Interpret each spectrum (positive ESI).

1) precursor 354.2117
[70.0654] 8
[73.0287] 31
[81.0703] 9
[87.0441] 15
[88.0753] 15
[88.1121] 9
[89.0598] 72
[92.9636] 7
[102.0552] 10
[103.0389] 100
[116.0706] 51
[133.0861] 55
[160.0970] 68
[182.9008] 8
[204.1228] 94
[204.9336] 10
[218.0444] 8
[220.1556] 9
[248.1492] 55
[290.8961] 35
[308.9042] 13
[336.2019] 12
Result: Composition C15H32NO8+; not identified further. Confidence 0.97. It comes off at 120 s.
Peak assignments: 336.2019 C15H30NO7+ (loss of H2O); 248.1492 C11H22NO5+; 204.1228 C9H18NO4+; 160.0970 C7H14NO3+; 116.0706 C5H10NO2+; 103.0389 C4H7O3+; 102.0552 C4H8NO2+; 89.0598 C4H9O2+; 88.1121 C5H14N+; 88.0753 C4H10NO+; 87.0441 C4H7O2+; 81.0703 C6H9+; 73.0287 C3H5O2+; 70.0654 C4H8N+

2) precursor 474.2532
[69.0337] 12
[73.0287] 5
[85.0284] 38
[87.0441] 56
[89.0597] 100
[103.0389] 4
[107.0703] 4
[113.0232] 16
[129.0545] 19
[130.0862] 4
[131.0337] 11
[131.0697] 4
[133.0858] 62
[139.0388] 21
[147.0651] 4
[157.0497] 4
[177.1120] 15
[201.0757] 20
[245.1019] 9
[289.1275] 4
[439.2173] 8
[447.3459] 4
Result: C19H40NO12+; most likely C19H36O12 as [M+NH4]+. No structure assigned. Confidence 0.97. It comes off at 132 s.
Peak assignments: 439.2173 C19H35O11+ (loss of H2O + NH3); 245.1019 C11H17O6+; 201.0757 C9H13O5+; 177.1120 C8H17O4+; 157.0497 C7H9O4+; 147.0651 C6H11O4+; 139.0388 C7H7O3+; 131.0697 C6H11O3+; 131.0337 C5H7O4+; 129.0545 C6H9O3+; 113.0232 C5H5O3+; 107.0703 C4H11O3+; 89.0597 C4H9O2+; 87.0441 C4H7O2+; 85.0284 C4H5O2+; 73.0287 C3H5O2+; 69.0337 C4H5O+

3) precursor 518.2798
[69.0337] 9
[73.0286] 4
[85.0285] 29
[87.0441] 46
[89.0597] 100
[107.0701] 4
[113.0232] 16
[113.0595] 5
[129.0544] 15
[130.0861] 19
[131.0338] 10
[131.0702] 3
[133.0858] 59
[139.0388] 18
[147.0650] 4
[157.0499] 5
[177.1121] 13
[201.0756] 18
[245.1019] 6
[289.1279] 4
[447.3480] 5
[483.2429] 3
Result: C21H44NO13+; most likely C21H40O13 as [M+NH4]+. No structure assigned. Confidence 0.96. It comes off at 143 s.
Peak assignments: 245.1019 C11H17O6+; 201.0756 C9H13O5+; 177.1121 C8H17O4+; 157.0499 C7H9O4+; 147.0650 C6H11O4+; 139.0388 C7H7O3+; 131.0338 C5H7O4+; 129.0544 C6H9O3+; 113.0595 C6H9O2+; 113.0232 C5H5O3+; 89.0597 C4H9O2+; 87.0441 C4H7O2+; 85.0285 C4H5O2+; 69.0337 C4H5O+

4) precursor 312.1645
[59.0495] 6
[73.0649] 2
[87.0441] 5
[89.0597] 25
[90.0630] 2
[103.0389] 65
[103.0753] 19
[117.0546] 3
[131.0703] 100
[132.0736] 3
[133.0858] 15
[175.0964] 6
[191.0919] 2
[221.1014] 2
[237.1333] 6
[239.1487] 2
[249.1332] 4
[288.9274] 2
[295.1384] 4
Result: C12H26NO8+; most likely C12H22O8 as [M+NH4]+. No structure assigned. Confidence 0.95. It comes off at 159 s.
Peak assignments: 237.1333 C10H21O6+ (loss of C2H5NO2); 175.0964 C8H15O4+; 131.0703 C6H11O3+; 103.0753 C5H11O2+; 103.0389 C4H7O3+; 89.0597 C4H9O2+; 87.0441 C4H7O2+; 59.0495 C3H7O+

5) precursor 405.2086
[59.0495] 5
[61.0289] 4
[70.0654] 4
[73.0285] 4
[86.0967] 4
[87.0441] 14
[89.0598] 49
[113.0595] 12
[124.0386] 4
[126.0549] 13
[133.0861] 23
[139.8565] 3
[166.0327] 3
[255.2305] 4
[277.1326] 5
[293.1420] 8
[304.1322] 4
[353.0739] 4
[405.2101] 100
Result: C17H34NaO9+; most likely C17H34O9 as [M+Na]+. No structure assigned. Another ion of the same compound would help confirm this. Confidence 0.91. It comes off at 176 s.
Peak assignments: 405.2101 C17H34NaO9+ precursor; 113.0595 C6H9O2+; 89.0598 C4H9O2+; 87.0441 C4H7O2+; 73.0285 C3H5O2+; 61.0289 C2H5O2+; 59.0495 C3H7O+

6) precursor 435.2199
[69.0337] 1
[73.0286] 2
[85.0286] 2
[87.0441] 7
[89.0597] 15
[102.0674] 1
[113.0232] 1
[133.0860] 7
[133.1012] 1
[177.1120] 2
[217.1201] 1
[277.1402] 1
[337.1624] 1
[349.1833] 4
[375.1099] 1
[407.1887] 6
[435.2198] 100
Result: C18H36NaO10+; most likely C18H36O10 as [M+Na]+. No structure assigned. Confidence 0.95. It comes off at 189 s.
Ranked candidates for C18H36O10 [M+Na]+: 40% CCOC(=O)COCCOCCOCCOCCOCCOCCOCCO; 16% COC(=O)CCOCCOCCOCCOCCOCCOCCOCCO; 44% none of these
Peak assignments: 435.2198 C18H36NaO10+ precursor; 407.1887 C16H32NaO10+ (loss of C2H4); 349.1833 C14H30NaO8+ (loss of C4H6O2); 177.1120 C8H17O4+; 113.0232 C5H5O3+; 89.0597 C4H9O2+; 87.0441 C4H7O2+; 85.0286 C4H5O2+; 73.0286 C3H5O2+; 69.0337 C4H5O+

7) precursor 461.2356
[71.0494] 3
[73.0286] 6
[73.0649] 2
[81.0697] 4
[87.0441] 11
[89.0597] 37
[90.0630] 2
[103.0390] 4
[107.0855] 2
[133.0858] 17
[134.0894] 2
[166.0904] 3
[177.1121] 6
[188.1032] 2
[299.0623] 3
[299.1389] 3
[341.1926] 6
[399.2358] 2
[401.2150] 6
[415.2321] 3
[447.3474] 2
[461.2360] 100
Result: C20H38NaO10+; most likely C20H38O10 as [M+Na]+. No structure assigned. Another ion of the same compound would help confirm this. Confidence 0.92. It comes off at 217 s.
Peak assignments: 461.2360 C20H38NaO10+ precursor; 401.2150 C18H34NaO8+ (loss of C2H4O2); 399.2358 C19H36NaO7+ (loss of CH2O3); 341.1926 C16H30NaO6+; 177.1121 C8H17O4+; 107.0855 C8H11+; 103.0390 C4H7O3+; 89.0597 C4H9O2+; 87.0441 C4H7O2+; 81.0697 C6H9+; 73.0649 C4H9O+; 73.0286 C3H5O2+; 71.0494 C4H7O+

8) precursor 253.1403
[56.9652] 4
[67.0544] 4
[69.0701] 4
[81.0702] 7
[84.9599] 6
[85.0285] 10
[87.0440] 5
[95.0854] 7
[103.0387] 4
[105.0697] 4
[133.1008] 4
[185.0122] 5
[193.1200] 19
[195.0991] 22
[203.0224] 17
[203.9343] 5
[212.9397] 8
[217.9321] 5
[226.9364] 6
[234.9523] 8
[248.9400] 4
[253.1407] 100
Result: C12H22NaO4+; most likely C12H22O4 as [M+Na]+. No structure assigned. Confidence 0.94. It comes off at 223 s.
Peak assignments: 253.1407 C12H22NaO4+ precursor; 195.0991 C9H16NaO3+ (loss of C3H6O); 193.1200 C10H18NaO2+ (loss of C2H4O2); 105.0697 C8H9+; 103.0387 C4H7O3+; 95.0854 C7H11+; 87.0440 C4H7O2+; 85.0285 C4H5O2+; 81.0702 C6H9+; 69.0701 C5H9+; 67.0544 C5H7+

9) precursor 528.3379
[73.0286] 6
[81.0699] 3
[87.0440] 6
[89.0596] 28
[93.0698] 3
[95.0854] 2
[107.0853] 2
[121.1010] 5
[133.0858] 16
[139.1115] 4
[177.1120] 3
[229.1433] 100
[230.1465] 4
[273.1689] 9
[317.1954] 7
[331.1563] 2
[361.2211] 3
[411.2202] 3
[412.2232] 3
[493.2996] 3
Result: C24H50NO11+; most likely C24H46O11 as [M+NH4]+. No structure assigned. Confidence 0.92. It comes off at 256 s.
Peak assignments: 273.1689 C14H25O5+; 229.1433 C12H21O4+; 121.1010 C9H13+; 89.0596 C4H9O2+; 87.0440 C4H7O2+; 73.0286 C3H5O2+

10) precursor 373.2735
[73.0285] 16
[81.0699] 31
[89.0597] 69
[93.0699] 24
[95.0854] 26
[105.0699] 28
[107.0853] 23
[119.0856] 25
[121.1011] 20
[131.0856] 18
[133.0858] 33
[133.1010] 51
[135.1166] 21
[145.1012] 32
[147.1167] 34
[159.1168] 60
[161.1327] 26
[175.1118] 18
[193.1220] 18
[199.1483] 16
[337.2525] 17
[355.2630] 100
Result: Composition C24H37O3+; not identified further. Class: Steroids and steroid derivatives. Confidence 1.00. It comes off at 264 s.
Peak assignments: 355.2630 C24H35O2+ (loss of H2O); 337.2525 C24H33O+ (loss of 2 H2O); 199.1483 C15H19+; 193.1220 C12H17O2+; 175.1118 C12H15O+; 161.1327 C12H17+; 159.1168 C12H15+; 147.1167 C11H15+; 145.1012 C11H13+; 135.1166 C10H15+; 131.0856 C10H11+; 121.1011 C9H13+; 119.0856 C9H11+; 107.0853 C8H11+; 105.0699 C8H9+; 95.0854 C7H11+; 93.0699 C7H9+; 81.0699 C6H9+; 73.0285 C3H5O2+

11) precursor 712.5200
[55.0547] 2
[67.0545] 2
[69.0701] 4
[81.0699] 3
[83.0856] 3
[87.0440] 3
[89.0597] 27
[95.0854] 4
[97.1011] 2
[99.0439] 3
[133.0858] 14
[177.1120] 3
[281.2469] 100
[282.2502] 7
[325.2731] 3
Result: C36H74NO12+; most likely C36H70O12 as [M+NH4]+. No structure assigned. Confidence 0.96. It comes off at 443 s.
Ranked candidates for C36H70O12 [M+NH4]+: 7% CCCCCCC(O)CC=CCCCCCCCC(=O)OCCOCCOCCOCCOCCOCCOCCOCCOCCO (in silico); 3% CCCCCCC=CCCCCCCCC(=O)OCCOCCOCCOCCOCCOCCOCCOCCOCCOCCO (in silico); 90% none of these
Peak assignments: 281.2469 C18H33O2+; 89.0597 C4H9O2+; 69.0701 C5H9+

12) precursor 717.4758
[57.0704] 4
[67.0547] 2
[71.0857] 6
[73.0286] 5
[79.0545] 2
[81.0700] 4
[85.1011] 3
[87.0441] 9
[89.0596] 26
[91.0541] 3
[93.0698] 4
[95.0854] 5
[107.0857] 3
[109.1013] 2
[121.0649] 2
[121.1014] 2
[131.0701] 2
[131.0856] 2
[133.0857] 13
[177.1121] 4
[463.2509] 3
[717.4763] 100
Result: C36H70NaO12+; most likely C36H70O12 as [M+Na]+. No structure assigned. Class: Fatty Acyls. Another ion of the same compound would help confirm this. Confidence 0.90. It comes off at 444 s.
Peak assignments: 717.4763 C36H70NaO12+ precursor; 463.2509 C20H40NaO10+; 177.1121 C8H17O4+; 131.0856 C10H11+; 131.0701 C6H11O3+; 121.1014 C9H13+; 121.0649 C8H9O+; 109.1013 C8H13+; 107.0857 C8H11+; 95.0854 C7H11+; 93.0698 C7H9+; 91.0541 C7H7+; 89.0596 C4H9O2+; 87.0441 C4H7O2+; 85.1011 C6H13+; 81.0700 C6H9+; 79.0545 C6H7+; 73.0286 C3H5O2+; 71.0857 C5H11+; 67.0547 C5H7+; 57.0704 C4H9+

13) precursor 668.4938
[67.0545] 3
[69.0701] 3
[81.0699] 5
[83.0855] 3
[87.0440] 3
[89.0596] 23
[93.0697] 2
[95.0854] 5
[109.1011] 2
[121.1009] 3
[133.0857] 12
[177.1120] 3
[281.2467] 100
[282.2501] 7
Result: C34H70NO11+; most likely C34H66O11 as [M+NH4]+. No structure assigned. Confidence 0.93. It comes off at 446 s.
Peak assignments: 281.2467 C18H33O2+; 95.0854 C7H11+; 89.0596 C4H9O2+; 81.0699 C6H9+

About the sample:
Species: Homo sapiens
Acquired on: Q Exactive
Study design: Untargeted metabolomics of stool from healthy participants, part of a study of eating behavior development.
Method: C18 RP-UHPLC, Q Exactive, positive mode
Extract: ethanol-water (9:1)
Clinical group: healthy
Material: stool
Project: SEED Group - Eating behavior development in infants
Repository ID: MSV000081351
